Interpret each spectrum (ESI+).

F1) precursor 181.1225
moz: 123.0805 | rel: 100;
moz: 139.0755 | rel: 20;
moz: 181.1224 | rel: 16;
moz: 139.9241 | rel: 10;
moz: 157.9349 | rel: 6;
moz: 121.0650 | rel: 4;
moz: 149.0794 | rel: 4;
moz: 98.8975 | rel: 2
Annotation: C11H17O2+; most likely C11H16O2 as [M+H]+. No structure assigned. (p = 0.93). Retention time: 0.7 min.
Peaks: m/z 139.0755 C8H11O2+ (loss of C3H6); m/z 181.1224 C11H17O2+ precursor
Ranked candidates for C11H16O2 [M+H]+: 3,4,4-trimethyl-5-(2-oxopropyl)cyclopent-2-en-1-one, CC(=O)CC1C(=O)C=C(C)C1(C)C 7%; 3-methyl-2-(3-oxobutyl)cyclohex-2-en-1-one, CC(=O)CCC1=C(C)CCCC1=O 6%; something else 87%

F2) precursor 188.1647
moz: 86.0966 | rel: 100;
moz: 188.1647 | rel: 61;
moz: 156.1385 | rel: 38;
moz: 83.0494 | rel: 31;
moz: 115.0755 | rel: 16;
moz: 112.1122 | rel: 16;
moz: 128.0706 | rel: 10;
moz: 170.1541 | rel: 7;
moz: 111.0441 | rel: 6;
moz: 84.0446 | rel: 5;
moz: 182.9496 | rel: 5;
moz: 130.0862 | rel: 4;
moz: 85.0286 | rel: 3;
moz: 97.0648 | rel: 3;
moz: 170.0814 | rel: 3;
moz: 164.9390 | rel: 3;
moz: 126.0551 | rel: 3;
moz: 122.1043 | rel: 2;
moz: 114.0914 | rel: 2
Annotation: The ion is C10H22NO2+. (p = 1.00). Retention time: 0.7 min.
Peaks: m/z 83.0494 C5H7O+; m/z 84.0446 C4H6NO+; m/z 86.0966 C5H12N+; m/z 112.1122 C7H14N+ (loss of C3H8O2); m/z 115.0755 C6H11O2+ (loss of C4H11N); m/z 156.1385 C9H18NO+ (loss of CH4O); m/z 170.1541 C10H20NO+ (loss of H2O); m/z 188.1647 C10H22NO2+ precursor

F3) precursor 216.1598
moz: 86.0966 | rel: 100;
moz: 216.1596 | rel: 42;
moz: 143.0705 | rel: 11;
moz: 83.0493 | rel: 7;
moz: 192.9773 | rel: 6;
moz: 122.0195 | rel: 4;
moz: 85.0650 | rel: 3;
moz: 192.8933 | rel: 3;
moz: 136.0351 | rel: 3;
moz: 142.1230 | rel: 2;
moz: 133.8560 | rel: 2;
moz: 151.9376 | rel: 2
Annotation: C11H22NO3+; most likely C11H21NO3 as [M+H]+. No structure assigned. (p = 0.88). Retention time: 0.8 min.
Peaks: m/z 83.0493 C5H7O+; m/z 86.0966 C5H12N+; m/z 143.0705 C7H11O3+ (loss of C4H11N); m/z 216.1596 C11H22NO3+ precursor
Ranked candidates for C11H21NO3 [M+H]+: CC(=O)CC(C)NC(CC(C)C)C(=O)O 8%; Ethyl 3-(N-butylacetamido)propionate, CCCCN(CCC(=O)OCC)C(C)=O 5%; 4-methyl-2-(pentanoylamino)pentanoic acid, CCCCC(=O)NC(CC(C)C)C(=O)O (in silico) 3%; something else 84%

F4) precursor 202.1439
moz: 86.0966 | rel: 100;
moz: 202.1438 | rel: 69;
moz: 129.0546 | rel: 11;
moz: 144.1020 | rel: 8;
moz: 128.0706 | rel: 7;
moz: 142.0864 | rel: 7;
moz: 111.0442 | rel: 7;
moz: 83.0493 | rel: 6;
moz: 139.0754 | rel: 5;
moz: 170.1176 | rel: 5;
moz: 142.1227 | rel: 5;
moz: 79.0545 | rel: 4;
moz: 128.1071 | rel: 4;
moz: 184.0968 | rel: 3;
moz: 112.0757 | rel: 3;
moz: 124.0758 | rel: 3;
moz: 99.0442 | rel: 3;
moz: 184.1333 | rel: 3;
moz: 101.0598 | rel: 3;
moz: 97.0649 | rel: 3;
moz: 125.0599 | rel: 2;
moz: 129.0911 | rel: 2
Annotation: The ion is C10H20NO3+. Class: Carboxylic acids and derivatives. (p = 1.00). Retention time: 1.0 min.
Peaks: m/z 79.0545 C6H7+; m/z 83.0493 C5H7O+; m/z 86.0966 C5H12N+; m/z 111.0442 C6H7O2+ (loss of C4H13NO); m/z 128.0706 C6H10NO2+ (loss of C4H10O); m/z 129.0546 C6H9O3+ (loss of C4H11N); m/z 139.0754 C8H11O2+ (loss of C2H9NO); m/z 142.0864 C7H12NO2+ (loss of C3H8O); m/z 142.1227 C8H16NO+ (loss of C2H4O2); m/z 144.1020 C7H14NO2+ (loss of C3H6O); m/z 170.1176 C9H16NO2+ (loss of CH4O); m/z 202.1438 C10H20NO3+ precursor

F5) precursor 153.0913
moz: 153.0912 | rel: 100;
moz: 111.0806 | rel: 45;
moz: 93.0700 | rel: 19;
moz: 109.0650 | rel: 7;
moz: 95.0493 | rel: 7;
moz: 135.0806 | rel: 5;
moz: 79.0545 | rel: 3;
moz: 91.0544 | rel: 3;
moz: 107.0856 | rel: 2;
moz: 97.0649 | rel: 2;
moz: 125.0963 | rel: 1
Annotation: The ion is C9H13O2+. (p = 1.00). Retention time: 0.9 min.
Peaks: m/z 79.0545 C6H7+ (loss of C3H6O2); m/z 91.0544 C7H7+ (loss of C2H6O2); m/z 93.0700 C7H9+ (loss of C2H4O2); m/z 95.0493 C6H7O+ (loss of C3H6O); m/z 107.0856 C8H11+ (loss of CH2O2); m/z 109.0650 C7H9O+ (loss of C2H4O); m/z 111.0806 C7H11O+ (loss of C2H2O); m/z 153.0912 C9H13O2+ precursor

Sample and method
Source given for the study: environmental samples
Acquired on: Q Exactive
Preparation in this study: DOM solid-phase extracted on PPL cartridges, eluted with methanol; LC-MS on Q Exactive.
Sample metadata: material: seawater dissolved organic matter (PPL extract); extract: PPL solid-phase extraction, methanol; setting: water depth 150 m
Dataset: DOM - Patagonia Fjord
MassIVE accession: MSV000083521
